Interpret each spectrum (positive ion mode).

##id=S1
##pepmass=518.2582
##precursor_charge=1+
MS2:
71.050;90 C4H7O+
81.070;125 C6H9+
91.055;86 C7H7+
93.070;90 C7H9+
95.049;504 C6H7O+
117.070;812 C9H9+
118.078;70
121.065;164 C8H9O+
129.070;80 C10H9+
131.086;146 C10H11+
143.086;713 C11H11+
147.081;79 C10H11O+
155.086;83 C12H11+
157.102;176 C12H13+
159.117;300 C12H15+
183.117;264 C14H15+
201.128;999 C14H17O+
261.150;189 C16H21O3+
$$$$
Likely formula C24H36O11 ([M+NH4]+, ion C24H40NO11+). tR 244 s.

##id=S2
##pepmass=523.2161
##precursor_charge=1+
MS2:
71.050;82 C4H7O+
95.049;104 C6H7O+
117.070;760 C9H9+
121.065;82 C8H9O+
129.070;72 C10H9+
131.086;132 C10H11+
143.086;307 C11H11+
155.086;83 C12H11+
157.101;82 C12H13+
159.117;110 C12H15+
183.117;107 C14H15+
201.128;306 C14H17O+
223.110;100 C14H16NaO+
283.131;147 C16H20NaO3+
343.152;163 C18H24NaO5+
403.174;316 C20H28NaO7+
463.195;692 C22H32NaO9+
523.216;999 C24H36NaO11+ (precursor)
$$$$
Likely formula C24H36O11 ([M+Na]+, ion C24H36NaO11+). tR 245 s.

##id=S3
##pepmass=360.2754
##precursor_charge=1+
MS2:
60.081;122 C3H10N+
69.070;11
83.086;23
85.029;999 C4H5O2+
97.101;12
103.039;43 C4H7O3+
144.102;36
145.050;85 C6H9O4+
163.149;34
181.159;29
283.191;34
301.201;17
360.275;600 C19H38NO5+ (precursor)
$$$$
Fragments are those of a acylcarnitine. Mass fits CAR 12:0;O, C19H37NO5, as [M+H]+. Only the carbons, unsaturation and extra oxygens of the chain are known. tR 245 s.

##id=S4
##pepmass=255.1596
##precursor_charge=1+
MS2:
57.070;85 C4H9+
95.086;49 C7H11+
109.101;155 C8H13+
111.081;27
125.096;44 C8H13O+
135.081;43 C9H11O+
137.096;68 C9H13O+
139.076;126 C8H11O2+
149.133;109 C11H17+
151.112;21
151.148;117 C11H19+
153.091;26
167.143;82 C11H19O+
175.149;25
191.144;46 C13H19O+
193.159;38
195.138;999 C12H19O2+
255.159;94 C14H23O4+ (precursor)
$$$$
Composition C14H23O4+; not identified further. tR 246 s.

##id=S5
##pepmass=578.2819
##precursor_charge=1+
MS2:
81.070;118 C6H9+
83.049;87 C5H7O+
91.054;97 C7H7+
95.049;702 C6H7O+
117.070;192 C9H9+
121.065;119 C8H9O+
131.086;200 C10H11+
141.070;75 C11H9+
143.086;954 C11H11+
147.081;109 C10H11O+
155.086;101 C12H11+
157.102;108 C12H13+
159.117;288 C12H15+
183.117;240 C14H15+
201.128;999 C14H17O+
261.149;216 C16H21O3+
321.170;132 C18H25O5+
381.192;80 C20H29O7+
$$$$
Likely formula C26H40O13 ([M+NH4]+, ion C26H44NO13+). tR 246 s.

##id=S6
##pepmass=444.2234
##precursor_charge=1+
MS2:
59.050;43 C3H7O+
63.991;13
67.055;16
74.060;20
89.060;121 C4H9O2+
95.050;19
95.086;27
101.024;19
105.034;253 C7H5O+
113.060;36
141.054;24
145.049;26
149.060;83 C9H9O2+
163.076;999 C10H11O2+
247.118;132 C11H19O6+
426.865;21
$$$$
Likely formula C21H30O9 ([M+NH4]+, ion C21H34NO9+). tR 249 s.

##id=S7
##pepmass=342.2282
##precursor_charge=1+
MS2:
67.055;88 C5H7+
105.034;83 C7H5O+
109.101;130 C8H13+
110.060;87 C6H8NO+
119.086;69 C9H11+
137.096;213 C9H13O+
149.060;173 C9H9O2+
150.064;96
152.107;249 C9H14NO+
154.123;204 C9H16NO+
170.118;630 C9H16NO2+
172.134;319 C9H18NO2+
280.228;231 C17H30NO2+
282.207;65 C16H28NO3+
298.239;525 C17H32NO3+
306.208;177
324.218;131 C18H30NO4+
342.228;999 C18H32NO5+ (precursor)
$$$$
Composition C18H32NO5+; not identified further. tR 250 s.

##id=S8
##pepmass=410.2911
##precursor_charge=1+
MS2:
60.081;181 C3H10N+
71.086;524 C5H11+
81.070;65 C6H9+
85.029;461 C4H5O2+
91.054;56 C7H7+
93.070;95 C7H9+
96.045;171 C5H6NO+
99.081;562 C6H11O+
105.070;48 C8H9+
107.086;55 C8H11+
133.101;88 C10H13+
135.081;68 C9H11O+
144.102;67 C7H14NO2+
151.112;71 C10H15O+
249.185;67 C16H25O2+
369.197;85
387.206;93
410.292;999 C23H40NO5+ (precursor)
$$$$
Fragments are those of a acylcarnitine. Mass fits CAR 16:3;O, C23H39NO5, as [M+H]+. tR 251 s.

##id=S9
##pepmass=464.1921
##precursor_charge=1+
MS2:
89.060;183 C4H9O2+
105.034;117 C7H5O+
149.024;459 C8H5O3+
149.060;999 C9H9O2+
193.050;14
193.086;191 C11H13O3+
237.077;24
341.103;12
$$$$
Likely formula C23H26O9 ([M+NH4]+, ion C23H30NO9+). tR 251 s.
Structure candidates for C23H26O9 [M+NH4]+, most likely first: O=C(OCCOCCOC(=O)c1ccccc1C(=O)OCCOCCO)c1ccccc1 (in silico), p=0.23; not listed, p=0.77

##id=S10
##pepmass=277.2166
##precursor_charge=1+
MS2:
67.055;182 C5H7+
79.055;171 C6H7+
81.070;254 C6H9+
91.054;88 C7H7+
93.070;329 C7H9+
95.086;235 C7H11+
105.070;120 C8H9+
107.086;273 C8H11+
109.101;132 C8H13+
119.086;148 C9H11+
121.101;244 C9H13+
123.081;82 C8H11O+
133.102;139 C10H13+
135.117;323 C10H15+
147.117;129 C11H15+
149.133;213 C11H17+
259.207;114 C18H27O+
277.217;999 C18H29O2+ (precursor)
$$$$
Composition C18H29O2+; not identified further. tR 254 s.

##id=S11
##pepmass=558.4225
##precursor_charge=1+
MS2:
57.034;70 C3H5O+
59.050;999 C3H7O+
99.081;15
101.097;21
115.076;41 C6H11O2+
117.091;421 C6H13O2+
175.133;155 C9H19O3+
233.175;51 C12H25O4+
291.217;10
$$$$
Best structure, with high confidence: PPG (9), CC(O)COC(C)COC(C)COC(C)COC(C)COC(C)COC(C)COC(C)COC(C)CO (C27H56O10, [M+NH4]+). Class: Organooxygen compounds. tR 254 s.
Structure candidates for C27H56O10 [M+NH4]+, most likely first: PPG (9), CC(O)COC(C)COC(C)COC(C)COC(C)COC(C)COC(C)COC(C)COC(C)CO, p=0.97; not listed, p=0.03

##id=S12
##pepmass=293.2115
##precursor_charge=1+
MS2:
67.055;232 C5H7+
81.070;306 C6H9+
83.086;145 C6H11+
93.070;230 C7H9+
95.049;258 C6H7O+
95.086;248 C7H11+
107.086;249 C8H11+
109.065;139 C7H9O+
109.101;145 C8H13+
121.102;149 C9H13+
123.117;140 C9H15+
125.096;142 C8H13O+
131.085;139 C10H11+
149.097;279 C10H13O+
151.112;290 C10H15O+
163.112;221 C11H15O+
275.201;601 C18H27O2+
293.212;999 C18H29O3+ (precursor)
$$$$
Composition C18H29O3+; not identified further. Class: Fatty Acyls. tR 256 s.

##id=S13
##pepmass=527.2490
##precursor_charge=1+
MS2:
67.055;147 C5H7+
79.055;251 C6H7+
91.055;190 C7H7+
95.049;999 C6H7O+
105.070;253 C8H9+
117.070;185 C9H9+
121.065;153 C8H9O+
129.070;318 C10H9+
131.086;217 C10H11+
141.070;276 C11H9+
143.086;657 C11H11+
157.102;215 C12H13+
167.086;167 C13H11+
169.102;799 C13H13+
183.117;151 C14H15+
185.133;291 C14H17+
209.133;196 C16H17+
227.144;898 C16H19O+
$$$$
Composition C26H39O11+; not identified further. tR 257 s.

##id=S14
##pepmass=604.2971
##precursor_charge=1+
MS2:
79.055;115 C6H7+
91.054;96 C7H7+
95.050;399 C6H7O+
105.070;138 C8H9+
117.070;136 C9H9+
119.085;87 C9H11+
129.070;148 C10H9+
131.086;134 C10H11+
141.071;164 C11H9+
143.086;468 C11H11+
147.081;116 C10H11O+
157.102;97 C12H13+
169.101;272 C13H13+
183.117;88 C14H15+
185.133;161 C14H17+
209.133;146 C16H17+
227.144;999 C16H19O+
287.164;151 C18H23O3+
$$$$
Likely formula C28H42O13 ([M+NH4]+, ion C28H46NO13+). tR 257 s.

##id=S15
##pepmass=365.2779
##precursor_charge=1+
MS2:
58.066;6
71.086;8
93.070;6
95.086;13
105.034;30 C7H5O+
109.101;13
123.042;9
126.053;510 C4H9NNaO2+
127.075;24 C7H11O2+
149.060;66 C9H9O2+
183.175;14
240.233;301 C15H30NO+
249.052;21
262.215;430 C15H29NNaO+
307.273;571 C17H36N2NaO+
321.288;9
365.278;999 C19H38N2NaO3+ (precursor)
$$$$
[M+Na]+ of C19H38N2O3: Lauramidopropyl betaine, CCCCCCCCCCCC(=O)NCCC[N+](C)(C)CC(=O)[O-], or an isomer much like it. Class: Carboxylic acids and derivatives. tR 257 s.
Structure candidates for C19H38N2O3 [M+Na]+, most likely first: Lauramidopropyl betaine, CCCCCCCCCCCC(=O)NCCC[N+](C)(C)CC(=O)[O-], p=0.94; not listed, p=0.06

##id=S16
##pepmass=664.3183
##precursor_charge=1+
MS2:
79.054;126 C6H7+
91.054;141 C7H7+
95.049;751 C6H7O+
105.070;119 C8H9+
117.070;157 C9H9+
129.070;200 C10H9+
131.086;150 C10H11+
141.070;159 C11H9+
143.086;215 C11H11+
147.080;123 C10H11O+
157.102;149 C12H13+
167.086;166 C13H11+
169.102;722 C13H13+
181.101;135 C14H13+
185.133;322 C14H17+
209.133;276 C16H17+
227.144;999 C16H19O+
287.165;373 C18H23O3+
$$$$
Likely formula C30H46O15 ([M+NH4]+, ion C30H50NO15+). tR 258 s.

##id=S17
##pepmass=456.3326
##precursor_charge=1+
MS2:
60.081;165 C3H10N+
67.055;67 C5H7+
71.086;224 C5H11+
85.029;762 C4H5O2+
93.070;83 C7H9+
95.086;79 C7H11+
97.065;73 C6H9O+
99.081;308 C6H11O+
105.034;63 C7H5O+
121.101;160 C9H13+
133.101;75 C10H13+
135.118;69 C10H15+
144.103;87 C7H14NO2+
145.050;73 C6H9O4+
161.133;72 C12H17+
217.196;60 C16H25+
253.217;63 C16H29O2+
456.333;999 C25H46NO6+ (precursor)
$$$$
Level 3: CAR 18:2;O2 | C25H45NO6 | [M+H]+. tR 258 s.

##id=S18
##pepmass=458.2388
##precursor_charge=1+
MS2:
59.050;276 C3H7O+
89.060;23
91.055;14
95.086;15
105.034;141 C7H5O+
115.039;50 C5H7O3+
117.091;107 C6H13O2+
127.075;16
149.060;999 C9H9O2+
155.071;15
159.066;50 C7H11O4+
163.076;59 C10H11O2+
173.081;149 C8H13O4+
193.087;141 C11H13O3+
269.048;15
304.013;14
307.116;26
365.159;34
$$$$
Likely formula C22H32O9 ([M+NH4]+, ion C22H36NO9+). Class: Benzene and substituted derivatives. tR 259 s.

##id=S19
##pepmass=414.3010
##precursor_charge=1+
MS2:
76.040;533 C2H6NO2+
81.070;240 C6H9+
95.086;198 C7H11+
107.086;184 C8H11+
119.086;178 C9H11+
121.102;171 C9H13+
135.117;239 C10H15+
147.117;237 C11H15+
149.133;183 C11H17+
158.082;302 C7H12NO3+ (*C(C)CCC(=O)NCC(=O)O)
159.117;188 C12H15+
161.133;229 C12H17+
175.149;186 C13H19+
201.164;330 C15H21+
215.180;322 C16H23+
321.259;432 C24H33+
339.268;541 C24H35O+
414.302;999 C26H40NO3+ (precursor)
$$$$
Glycoursodeoxycholic acid, C26H43NO5, [M+H-2H2O]+, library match (level 2). SMILES CC(CCC(=O)NCC(=O)O)C1CCC2C3C(O)CC4CC(O)CCC4(C)C3CCC12C. Compound class: Lipids and lipid-like molecules / Steroids and steroid derivatives. tR 261 s.

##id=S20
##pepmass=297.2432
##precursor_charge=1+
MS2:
57.071;331 C4H9+
67.055;443 C5H7+
69.070;371 C5H9+
71.086;319 C5H11+
79.055;216 C6H7+
81.070;899 C6H9+
83.086;250 C6H11+
93.070;392 C7H9+
95.086;729 C7H11+
97.102;311 C7H13+
107.086;307 C8H11+
109.102;509 C8H13+
121.101;460 C9H13+
123.117;302 C9H15+
135.117;389 C10H15+
149.133;215 C11H17+
261.222;432 C18H29O+
279.232;999 C18H31O2+
$$$$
Composition C18H33O3+; not identified further. tR 263 s.

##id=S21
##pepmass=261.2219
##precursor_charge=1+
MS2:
81.070;232 C6H9+
93.070;243 C7H9+
95.086;245 C7H11+
107.086;188 C8H11+
109.101;134 C8H13+
119.086;136 C9H11+
121.102;202 C9H13+
131.086;152 C10H11+
133.102;186 C10H13+
135.117;159 C10H15+
145.101;140 C11H13+
147.117;133 C11H15+
159.117;136 C12H15+
161.133;127 C12H17+
173.133;148 C13H17+
175.149;152 C13H19+
243.211;397 C18H27+
261.222;999 C18H29O+ (precursor)
$$$$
Composition C18H29O+; not identified further. Class: Fatty Acyls. tR 265 s.

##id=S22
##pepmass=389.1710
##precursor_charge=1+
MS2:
81.070;12
93.070;13
109.101;13
120.966;40
135.021;142
137.058;45 C6H10NaO2+
153.032;52
162.977;15 C2H5NaO5P+
175.014;20 C4H9NaO4P+
177.029;60 C4H11NaO4P+
191.083;30
195.041;24
217.025;65 C6H11NaO5P+
273.086;80 C10H19NaO5P+
315.097;14 C12H21NaO6P+
329.150;315 C14H27NaO5P+
333.108;108 C12H23NaO7P+
389.169;999 C16H31NaO7P+ (precursor)
$$$$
Likely formula C16H31O7P ([M+Na]+, ion C16H31NaO7P+). tR 268 s.

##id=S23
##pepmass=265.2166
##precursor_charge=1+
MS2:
67.055;947 C5H7+
69.070;75 C5H9+
79.054;73 C6H7+
81.070;961 C6H9+
93.070;102 C7H9+
95.086;570 C7H11+
107.086;89 C8H11+
109.101;395 C8H13+
121.101;95 C9H13+
123.117;572 C9H15+
131.086;62 C10H11+
135.117;95 C10H15+
137.133;81 C10H17+
149.133;105 C11H17+
159.117;59
173.133;119
247.207;84 C17H27O+
265.217;999 C17H29O2+ (precursor)
$$$$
Composition C17H29O2+; not identified further. tR 268 s.

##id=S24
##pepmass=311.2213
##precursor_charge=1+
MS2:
57.070;194 C4H9+
67.055;400 C5H7+
69.070;211 C5H9+
79.055;188 C6H7+
81.070;414 C6H9+
93.070;356 C7H9+
95.086;563 C7H11+
107.086;206 C8H11+
109.101;462 C8H13+
121.101;326 C9H13+
125.096;258 C8H13O+
137.097;176 C9H13O+
139.112;236 C9H15O+
163.112;226 C11H15O+
167.107;211 C10H15O2+
275.202;472 C18H27O2+
293.212;811 C18H29O3+
311.221;999 C18H31O4+ (precursor)
$$$$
Composition C18H31O4+; not identified further. tR 269 s.

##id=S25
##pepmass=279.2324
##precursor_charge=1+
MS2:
57.070;999 C4H9+
67.055;472 C5H7+
69.070;143 C5H9+
79.055;97 C6H7+
81.070;534 C6H9+
83.086;143 C6H11+
93.070;194 C7H9+
95.086;518 C7H11+
107.086;175 C8H11+
109.101;398 C8H13+
119.086;86 C9H11+
121.101;215 C9H13+
123.117;133 C9H15+
127.112;615 C8H15O+
135.117;254 C10H15+
149.133;129 C11H17+
261.222;208 C18H29O+
279.232;599 C18H31O2+ (precursor)
$$$$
Composition C18H31O2+; not identified further. tR 270 s.

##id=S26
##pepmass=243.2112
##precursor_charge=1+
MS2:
59.050;48
67.055;48 C5H7+
93.070;81 C7H9+
95.086;73 C7H11+
107.086;60 C8H11+
119.086;98 C9H11+
121.101;67 C9H13+
131.086;161 C10H11+
133.101;85 C10H13+
135.117;66 C10H15+
145.101;157 C11H13+
147.117;100 C11H15+
159.117;137 C12H15+
161.133;116 C12H17+
173.133;183 C13H17+
187.149;105 C14H19+
201.164;49 C15H21+
243.211;999 C18H27+ (precursor)
$$$$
Composition C18H27+; not identified further. tR 270 s.
Structure candidates for C18H28O [M+H-H2O]+, most likely first: CCC=CCC=CCC=CC=CC(O)CC=CCC (in silico), p=0.04; CCC=CCC=CC=CC(O)CC=CCC=CCC (in silico), p=0.03; CCC=CCC=CCC=CCC=CC=CC(O)CC (in silico), p=0.03; not listed, p=0.90

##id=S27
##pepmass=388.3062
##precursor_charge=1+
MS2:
60.081;117 C3H10N+
69.070;21
81.070;10
83.086;14
85.029;999 C4H5O2+
93.070;16
95.086;12
97.102;13
103.039;42 C4H7O3+
109.101;16
121.101;12
144.102;32
145.050;90 C6H9O4+
191.179;14
209.191;18
311.223;29
388.307;626 C21H42NO5+ (precursor)
$$$$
CAR 14:0;O, C21H41NO5, [M+H]+; acylcarnitine by its class-specific fragments. tR 276 s.

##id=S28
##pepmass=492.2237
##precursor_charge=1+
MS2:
57.034;13
59.050;356 C3H7O+
89.060;57 C4H9O2+
105.034;224 C7H5O+
117.091;221 C6H13O2+
149.024;162 C8H5O3+
149.060;999 C9H9O2+
163.076;430 C10H11O2+
193.050;29
193.086;207 C11H13O3+
207.066;16
295.117;13
$$$$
Likely formula C25H30O9 ([M+NH4]+, ion C25H34NO9+). Class: Benzene and substituted derivatives. tR 276 s.

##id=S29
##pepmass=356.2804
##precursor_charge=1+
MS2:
60.081;50 C3H10N+
69.070;32
83.086;21
85.029;999 C4H5O2+
87.044;56 C4H7O2+
97.101;29
144.102;19
195.175;188 C13H23O+
213.185;163 C13H25O2+
297.173;13
297.207;254 C17H29O4+
356.280;309 C20H38NO4+ (precursor)
$$$$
[M+H]+ of CAR 13:1, C20H37NO4 (rule-based lipid annotation). tR 279 s.

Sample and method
Sample origin: Homo sapiens
MS platform: Q Exactive
Study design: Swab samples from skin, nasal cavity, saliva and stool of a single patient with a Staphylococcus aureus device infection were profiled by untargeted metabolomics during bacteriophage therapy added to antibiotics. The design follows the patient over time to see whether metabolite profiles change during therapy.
Treatment: bacteriophage therapy with antibiotics
Clinical group: Staphylococcus aureus device infection
Extract: ethanol-water (1:1)
Time: day 10
Material: skin swab
Method: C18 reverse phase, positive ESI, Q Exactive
Title: Bacteriophage
MassIVE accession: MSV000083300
